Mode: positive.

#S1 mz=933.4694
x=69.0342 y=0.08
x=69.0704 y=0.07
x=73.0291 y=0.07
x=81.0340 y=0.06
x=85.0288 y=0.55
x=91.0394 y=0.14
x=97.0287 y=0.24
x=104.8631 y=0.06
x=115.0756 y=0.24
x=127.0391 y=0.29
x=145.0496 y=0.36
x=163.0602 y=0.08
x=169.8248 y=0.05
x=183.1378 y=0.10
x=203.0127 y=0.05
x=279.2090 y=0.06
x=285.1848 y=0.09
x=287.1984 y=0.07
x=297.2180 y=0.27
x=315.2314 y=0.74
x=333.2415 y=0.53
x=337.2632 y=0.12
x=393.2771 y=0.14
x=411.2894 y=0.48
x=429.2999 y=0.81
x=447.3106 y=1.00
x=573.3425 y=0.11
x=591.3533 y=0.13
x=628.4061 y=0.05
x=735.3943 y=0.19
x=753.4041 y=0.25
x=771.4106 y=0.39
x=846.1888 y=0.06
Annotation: Likely formula C45H72O20 ([M+H]+, ion C45H73O20+). Likely class: Steroids and steroid derivatives. RT = 4.2 min.
Peak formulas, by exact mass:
- 69.0342 C4H5O+
- 69.0704 C5H9+
- 73.0291 C3H5O2+
- 81.0340 C5H5O+
- 85.0288 C4H5O2+
- 91.0394 C3H7O3+
- 97.0287 C5H5O2+
- 115.0756 C6H11O2+
- 127.0391 C6H7O3+
- 145.0496 C6H9O4+
- 163.0602 C6H11O5+
- 183.1378 C11H19O2+
- 285.1848 C19H25O2+
- 315.2314 C21H31O2+
- 333.2415 C21H33O3+
- 411.2894 C27H39O3+
- 429.2999 C27H41O4+
- 447.3106 C27H43O5+
- 573.3425 C33H49O8+
- 591.3533 C33H51O9+
- 735.3943 C39H59O13+
- 753.4041 C39H61O14+

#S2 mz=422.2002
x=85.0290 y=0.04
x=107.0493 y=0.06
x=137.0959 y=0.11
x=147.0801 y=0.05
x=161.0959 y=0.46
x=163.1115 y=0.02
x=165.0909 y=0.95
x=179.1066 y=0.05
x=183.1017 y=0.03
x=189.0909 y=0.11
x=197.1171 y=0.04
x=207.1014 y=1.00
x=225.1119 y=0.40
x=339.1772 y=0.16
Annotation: Likely formula C18H28O10 ([M+NH4]+, ion C18H32NO10+). RT = 4.3 min.
Peak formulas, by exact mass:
- 85.0290 C4H5O2+
- 107.0493 C7H7O+
- 137.0959 C9H13O+
- 147.0801 C10H11O+
- 161.0959 C11H13O+
- 165.0909 C10H13O2+
- 179.1066 C11H15O2+
- 189.0909 C12H13O2+
- 207.1014 C12H15O3+
- 225.1119 C12H17O4+
Candidates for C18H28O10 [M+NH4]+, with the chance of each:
- CC(=CC=CCC(C)C(O)CC(=O)O)C(=O)OC1OC(CO)C(O)C(O)C1O, p=0.06
- CC(=CC=CCC(C)C(CC(=O)O)OC1OC(CO)C(O)C(O)C1O)C(=O)O, p=0.04
- something else, p=0.90

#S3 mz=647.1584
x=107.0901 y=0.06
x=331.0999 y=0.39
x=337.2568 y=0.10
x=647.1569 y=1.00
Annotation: The ion is C28H32NaO16+. Likely class: Flavonoids. RT = 4.6 min.
Peak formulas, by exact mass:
- 331.0999 C12H20NaO9+
- 647.1569 precursor
Candidates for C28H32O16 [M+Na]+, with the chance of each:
- Isorhamnetin 3-O-neohesperidoside, COc1cc(-c2oc3cc(O)cc(O)c3c(=O)c2OC2OC(CO)C(O)C(O)C2OC2OC(C)C(O)C(O)C2O)ccc1O, p=0.30
- isorhamnetin-3-O-rutinoside, COc1cc(-c2oc3cc(O)cc(O)c3c(=O)c2OC2OC(COC3OC(C)C(O)C(O)C3O)C(O)C(O)C2O)ccc1O, p=0.10
- COc1cc(-c2oc3cc(OC4OC(COC5OC(C)C(O)C(O)C5O)C(O)C(O)C4O)cc(O)c3c(=O)c2O)ccc1O, p=0.06
- COc1cc(-c2oc3cc(O)cc(O)c3c(=O)c2O)ccc1OC1OC(CO)C(O)C(O)C1OC1OC(C)C(O)C(O)C1O, p=0.05
- COc1cc(O)c2c(=O)c(OC3OC(CO)C(O)C(O)C3OC3OC(C)C(O)C(O)C3O)c(-c3ccc(O)c(O)c3)oc2c1, p=0.05
- something else, p=0.44

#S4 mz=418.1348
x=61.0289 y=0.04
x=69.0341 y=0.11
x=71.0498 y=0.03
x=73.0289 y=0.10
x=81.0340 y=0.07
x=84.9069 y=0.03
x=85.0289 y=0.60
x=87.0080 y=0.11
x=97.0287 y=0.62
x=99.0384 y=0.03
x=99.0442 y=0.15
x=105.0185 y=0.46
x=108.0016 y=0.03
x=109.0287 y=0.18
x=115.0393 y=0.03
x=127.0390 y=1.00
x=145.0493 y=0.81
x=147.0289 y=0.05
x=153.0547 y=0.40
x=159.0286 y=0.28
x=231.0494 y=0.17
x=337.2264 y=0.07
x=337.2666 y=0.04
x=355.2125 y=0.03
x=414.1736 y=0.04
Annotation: Likely formula C17H20O11 ([M+NH4]+, ion C17H24NO11+). Likely class: Organooxygen compounds. RT = 4.7 min.
Peak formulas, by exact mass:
- 69.0341 C4H5O+
- 73.0289 C3H5O2+
- 81.0340 C5H5O+
- 85.0289 C4H5O2+
- 87.0080 C3H3O3+
- 97.0287 C5H5O2+
- 99.0442 C5H7O2+
- 105.0185 C3H5O4+
- 109.0287 C6H5O2+
- 127.0390 C6H7O3+
- 145.0493 C6H9O4+
- 147.0289 C5H7O5+
- 153.0547 C8H9O3+
- 159.0286 C6H7O5+
- 231.0494 C9H11O7+
Candidates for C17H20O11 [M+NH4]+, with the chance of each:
- COC(=O)c1ccccc1OC1OC(COC(=O)CC(=O)O)C(O)C(O)C1O (in silico), p=0.11
- something else, p=0.89

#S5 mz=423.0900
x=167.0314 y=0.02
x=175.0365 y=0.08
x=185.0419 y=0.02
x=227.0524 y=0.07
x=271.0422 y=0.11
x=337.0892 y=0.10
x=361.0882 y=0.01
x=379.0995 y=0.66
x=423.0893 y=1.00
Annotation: Likely formula C17H20O11 ([M+Na]+, ion C17H20NaO11+). Likely class: Organooxygen compounds. RT = 4.7 min.
Peak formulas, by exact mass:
- 175.0365 C8H8NaO3+
- 227.0524 C8H12NaO6+
- 271.0422 C9H12NaO8+
- 337.0892 C14H18NaO8+ (C3H2O3 lost)
- 379.0995 C16H20NaO9+ (CO2 lost)
- 423.0893 precursor
Candidates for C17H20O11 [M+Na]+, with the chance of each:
- COC(=O)c1ccccc1OC1OC(COC(=O)CC(=O)O)C(O)C(O)C1O (in silico), p=0.21
- something else, p=0.79

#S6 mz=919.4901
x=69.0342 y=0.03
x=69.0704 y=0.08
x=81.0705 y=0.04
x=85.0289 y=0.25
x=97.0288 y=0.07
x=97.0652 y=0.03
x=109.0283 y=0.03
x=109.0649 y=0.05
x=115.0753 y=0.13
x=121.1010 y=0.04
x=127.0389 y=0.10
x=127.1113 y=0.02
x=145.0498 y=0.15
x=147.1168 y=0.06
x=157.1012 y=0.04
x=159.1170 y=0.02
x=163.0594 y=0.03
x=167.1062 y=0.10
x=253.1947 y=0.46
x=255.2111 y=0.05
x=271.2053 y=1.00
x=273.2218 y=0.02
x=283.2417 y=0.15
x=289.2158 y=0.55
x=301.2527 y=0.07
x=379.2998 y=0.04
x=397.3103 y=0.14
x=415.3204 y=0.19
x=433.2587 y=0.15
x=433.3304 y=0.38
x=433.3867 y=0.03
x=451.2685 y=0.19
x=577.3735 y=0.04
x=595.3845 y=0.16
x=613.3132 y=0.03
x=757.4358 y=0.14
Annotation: The ion is C45H75O19+. Likely class: Steroids and steroid derivatives. RT = 4.8 min.
Peak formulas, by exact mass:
- 69.0704 C5H9+
- 85.0289 C4H5O2+
- 97.0288 C5H5O2+
- 109.0649 C7H9O+
- 115.0753 C6H11O2+
- 127.0389 C6H7O3+
- 145.0498 C6H9O4+
- 147.1168 C11H15+
- 167.1062 C10H15O2+
- 253.1947 C19H25+
- 255.2111 C19H27+
- 271.2053 C19H27O+
- 283.2417 C21H31+
- 289.2158 C19H29O2+
- 301.2527 C21H33O+
- 397.3103 C27H41O2+
- 415.3204 C27H43O3+
- 433.2587 C25H37O6+
- 433.3304 C27H45O4+
- 451.2685 C25H39O7+
- 577.3735 C33H53O8+
- 595.3845 C33H55O9+
- 757.4358 C39H65O14+
Candidates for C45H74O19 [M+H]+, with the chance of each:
- CC(CCC1(O)OC2CC3C4CC=C5CC(OC6OC(CO)C(OC7OC(CO)C(O)C(O)C7O)C(O)C6O)CCC5(C)C4CCC3(C)C2C1C)COC1OC(CO)C(O)C(O)C1O, p=0.04
- Melongoside O, CC(CCC1(O)OC2CC3C4CC=C5CC(OC6OC(CO)C(O)C(OC7OC(CO)C(O)C(O)C7O)C6O)CCC5(C)C4CCC3(C)C2C1C)COC1OC(CO)C(O)C(O)C1O, p=0.04
- CC(CCC1(O)OC2CC3C4CC=C5CC(OC6OC(CO)C(O)C(O)C6OC6OC(CO)C(O)C(O)C6O)CCC5(C)C4CCC3(C)C2C1C)COC1OC(CO)C(O)C(O)C1O, p=0.03
- something else, p=0.89

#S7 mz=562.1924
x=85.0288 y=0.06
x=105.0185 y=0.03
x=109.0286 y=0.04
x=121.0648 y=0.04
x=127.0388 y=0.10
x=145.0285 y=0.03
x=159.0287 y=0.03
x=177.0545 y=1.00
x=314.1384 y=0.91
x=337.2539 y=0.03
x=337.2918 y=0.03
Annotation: Likely formula C27H31NO12 ([M+H]+, ion C27H32NO12+). Likely class: Organooxygen compounds. RT = 4.8 min.
Peak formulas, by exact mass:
- 85.0288 C4H5O2+
- 109.0286 C6H5O2+
- 127.0388 C6H7O3+
- 177.0545 C10H9O3+
- 314.1384 C18H20NO4+

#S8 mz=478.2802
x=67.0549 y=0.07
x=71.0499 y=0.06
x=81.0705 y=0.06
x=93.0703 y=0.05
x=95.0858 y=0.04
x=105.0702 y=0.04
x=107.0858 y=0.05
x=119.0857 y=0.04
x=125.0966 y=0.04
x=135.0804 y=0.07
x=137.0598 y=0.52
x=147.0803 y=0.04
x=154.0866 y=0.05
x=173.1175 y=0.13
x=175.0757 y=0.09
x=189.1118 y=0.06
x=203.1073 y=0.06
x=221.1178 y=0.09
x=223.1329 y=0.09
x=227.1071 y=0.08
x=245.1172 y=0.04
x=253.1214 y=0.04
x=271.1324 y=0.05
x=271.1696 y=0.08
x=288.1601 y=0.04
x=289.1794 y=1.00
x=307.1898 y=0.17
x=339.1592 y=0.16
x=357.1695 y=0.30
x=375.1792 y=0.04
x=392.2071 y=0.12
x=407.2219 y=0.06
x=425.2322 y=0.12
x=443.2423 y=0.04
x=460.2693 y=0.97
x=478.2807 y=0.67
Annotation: Tentative composition C26H40NO7+. RT = 4.9 min.
Peak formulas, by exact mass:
- 67.0549 C5H7+
- 71.0499 C4H7O+
- 81.0705 C6H9+
- 93.0703 C7H9+
- 105.0702 C8H9+
- 107.0858 C8H11+
- 119.0857 C9H11+
- 135.0804 C9H11O+
- 137.0598 C8H9O2+
- 147.0803 C10H11O+
- 154.0866 C8H12NO2+
- 173.1175 C9H17O3+
- 175.0757 C11H11O2+
- 189.1118 C9H17O4+
- 203.1073 C13H15O2+
- 221.1178 C13H17O3+
- 223.1329 C13H19O3+
- 227.1071 C15H15O2+
- 245.1172 C15H17O3+
- 271.1324 C17H19O3+
- 271.1696 C18H23O2+
- 288.1601 C17H22NO3+
- 289.1794 C18H25O3+
- 307.1898 C18H27O4+
- 392.2071 C21H30NO6+ (C5H10O lost)
- 407.2219 C26H31O4+ (H9NO3 lost)
- 425.2322 C26H33O5+ (2 H2O + NH3 lost)
- 443.2423 C26H35O6+ (H2O + NH3 lost)
- 460.2693 C26H38NO6+ (H2O lost)
- 478.2807 precursor

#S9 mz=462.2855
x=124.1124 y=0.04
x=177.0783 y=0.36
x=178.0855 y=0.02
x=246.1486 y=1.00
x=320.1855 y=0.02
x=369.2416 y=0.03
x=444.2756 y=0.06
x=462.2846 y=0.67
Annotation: Best formula C26H39NO6 as [M+H]+; not identified further. RT = 5.1 min.
Peak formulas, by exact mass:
- 177.0783 C10H11NO2+•
- 246.1486 C15H20NO2+
- 444.2756 C26H38NO5+ (H2O lost)
- 462.2846 precursor

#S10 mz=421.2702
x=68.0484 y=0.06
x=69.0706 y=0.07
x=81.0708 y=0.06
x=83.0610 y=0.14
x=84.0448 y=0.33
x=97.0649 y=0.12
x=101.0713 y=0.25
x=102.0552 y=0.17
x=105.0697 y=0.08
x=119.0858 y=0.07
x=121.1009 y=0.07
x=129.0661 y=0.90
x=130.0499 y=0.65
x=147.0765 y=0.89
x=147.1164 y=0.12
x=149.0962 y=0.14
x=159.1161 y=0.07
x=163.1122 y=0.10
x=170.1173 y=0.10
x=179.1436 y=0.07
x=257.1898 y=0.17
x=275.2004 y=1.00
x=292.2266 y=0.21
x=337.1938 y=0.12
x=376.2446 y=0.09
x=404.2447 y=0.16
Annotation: The ion is C23H37N2O5+. Likely class: Carboxylic acids and derivatives. RT = 5.1 min.
Peak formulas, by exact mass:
- 69.0706 C5H9+
- 81.0708 C6H9+
- 83.0610 C4H7N2+
- 84.0448 C4H6NO+
- 97.0649 C6H9O+
- 101.0713 C4H9N2O+
- 102.0552 C4H8NO2+
- 105.0697 C8H9+
- 119.0858 C9H11+
- 121.1009 C9H13+
- 129.0661 C5H9N2O2+
- 130.0499 C5H8NO3+
- 147.0765 C5H11N2O3+
- 147.1164 C11H15+
- 149.0962 C10H13O+
- 159.1161 C12H15+
- 163.1122 C11H15O+
- 170.1173 C9H16NO2+
- 179.1436 C12H19O+
- 257.1898 C18H25O+
- 275.2004 C18H27O2+
- 292.2266 C18H30NO2+
- 404.2447 C23H34NO5+ (NH3 lost)

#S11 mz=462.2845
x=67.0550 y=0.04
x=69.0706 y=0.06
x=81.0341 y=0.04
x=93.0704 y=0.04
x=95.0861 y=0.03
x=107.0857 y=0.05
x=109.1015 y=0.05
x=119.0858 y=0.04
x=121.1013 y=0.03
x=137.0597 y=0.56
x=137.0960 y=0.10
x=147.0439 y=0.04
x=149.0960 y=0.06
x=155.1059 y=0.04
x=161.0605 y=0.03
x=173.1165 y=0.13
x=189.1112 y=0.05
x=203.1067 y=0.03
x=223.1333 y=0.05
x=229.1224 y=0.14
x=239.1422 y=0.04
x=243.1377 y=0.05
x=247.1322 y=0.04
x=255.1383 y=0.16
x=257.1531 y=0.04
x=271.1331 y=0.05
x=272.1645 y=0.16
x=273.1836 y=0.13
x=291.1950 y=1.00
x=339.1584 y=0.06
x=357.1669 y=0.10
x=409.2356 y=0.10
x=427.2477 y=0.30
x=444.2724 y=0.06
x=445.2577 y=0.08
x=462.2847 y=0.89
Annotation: The ion is C26H40NO6+. RT = 5.8 min.
Peak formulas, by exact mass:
- 69.0706 C5H9+
- 107.0857 C8H11+
- 109.1015 C8H13+
- 137.0597 C8H9O2+
- 137.0960 C9H13O+
- 147.0439 C9H7O2+
- 149.0960 C10H13O+
- 173.1165 C9H17O3+
- 223.1333 C13H19O3+
- 229.1224 C15H17O2+
- 239.1422 C17H19O+
- 243.1377 C16H19O2+
- 255.1383 C17H19O2+
- 257.1531 C17H21O2+
- 271.1331 C17H19O3+
- 272.1645 C17H22NO2+
- 291.1950 C18H27O3+
- 427.2477 C26H35O5+ (H2O + NH3 lost)
- 445.2577 C26H37O6+ (NH3 lost)
- 462.2847 precursor

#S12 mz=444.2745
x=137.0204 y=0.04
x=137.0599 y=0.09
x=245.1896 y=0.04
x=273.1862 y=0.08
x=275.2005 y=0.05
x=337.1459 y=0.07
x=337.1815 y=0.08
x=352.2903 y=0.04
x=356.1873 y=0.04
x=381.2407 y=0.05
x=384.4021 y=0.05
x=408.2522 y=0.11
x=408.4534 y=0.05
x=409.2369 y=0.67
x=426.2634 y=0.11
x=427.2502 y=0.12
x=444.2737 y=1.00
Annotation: Tentative composition C26H38NO5+. RT = 5.9 min.
Peak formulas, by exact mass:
- 137.0599 C8H9O2+
- 245.1896 C17H25O+
- 273.1862 C18H25O2+
- 275.2005 C18H27O2+
- 356.1873 C21H26NO4+ (C5H12O lost)
- 408.2522 C26H34NO3+ (2 H2O lost)
- 409.2369 C26H33O4+ (H2O + NH3 lost)
- 426.2634 C26H36NO4+ (H2O lost)
- 427.2502 C26H35O5+ (NH3 lost)
- 444.2737 precursor

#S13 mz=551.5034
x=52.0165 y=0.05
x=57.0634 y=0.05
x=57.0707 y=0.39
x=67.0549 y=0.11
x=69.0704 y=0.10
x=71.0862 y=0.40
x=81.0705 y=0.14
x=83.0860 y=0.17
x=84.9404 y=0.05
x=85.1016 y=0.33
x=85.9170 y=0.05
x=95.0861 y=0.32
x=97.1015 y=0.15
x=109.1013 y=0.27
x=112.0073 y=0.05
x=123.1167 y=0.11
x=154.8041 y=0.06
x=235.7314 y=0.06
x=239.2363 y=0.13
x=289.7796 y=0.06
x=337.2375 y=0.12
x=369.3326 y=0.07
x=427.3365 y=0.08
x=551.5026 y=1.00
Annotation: The ion is C35H67O4+. Likely class: Glycerolipids. RT = 7.2 min.
Peak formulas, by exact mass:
- 57.0707 C4H9+
- 67.0549 C5H7+
- 69.0704 C5H9+
- 71.0862 C5H11+
- 81.0705 C6H9+
- 83.0860 C6H11+
- 85.1016 C6H13+
- 95.0861 C7H11+
- 97.1015 C7H13+
- 109.1013 C8H13+
- 123.1167 C9H15+
- 239.2363 C16H31O+
- 551.5026 precursor

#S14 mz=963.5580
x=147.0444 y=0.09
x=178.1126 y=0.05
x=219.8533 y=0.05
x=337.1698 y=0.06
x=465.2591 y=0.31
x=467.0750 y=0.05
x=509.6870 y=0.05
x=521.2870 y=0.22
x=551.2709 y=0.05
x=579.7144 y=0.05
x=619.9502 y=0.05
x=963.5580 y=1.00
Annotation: Unknown. RT = 7.5 min

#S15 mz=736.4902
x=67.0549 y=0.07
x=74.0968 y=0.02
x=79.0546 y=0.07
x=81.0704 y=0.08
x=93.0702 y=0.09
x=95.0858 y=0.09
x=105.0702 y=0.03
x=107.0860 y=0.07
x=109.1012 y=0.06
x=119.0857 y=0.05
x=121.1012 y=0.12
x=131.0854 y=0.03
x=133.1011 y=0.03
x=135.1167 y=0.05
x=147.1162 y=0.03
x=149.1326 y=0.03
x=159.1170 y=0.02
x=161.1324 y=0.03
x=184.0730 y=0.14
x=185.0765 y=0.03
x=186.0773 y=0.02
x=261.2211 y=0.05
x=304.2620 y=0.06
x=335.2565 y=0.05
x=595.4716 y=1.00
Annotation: The ion is C41H71NO8P+. Likely class: Glycerophospholipids. RT = 7.8 min.
Peak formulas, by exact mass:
- 67.0549 C5H7+
- 79.0546 C6H7+
- 81.0704 C6H9+
- 93.0702 C7H9+
- 95.0858 C7H11+
- 107.0860 C8H11+
- 109.1012 C8H13+
- 119.0857 C9H11+
- 121.1012 C9H13+
- 135.1167 C10H15+
- 184.0730 C5H15NO4P+
- 261.2211 C18H29O+
- 595.4716 C39H63O4+

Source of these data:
Organism: Aloiampelos ciliaris
Instrument: Orbitrap Fusion
Setting: botanical garden, adult live plants
Material: flower
Project: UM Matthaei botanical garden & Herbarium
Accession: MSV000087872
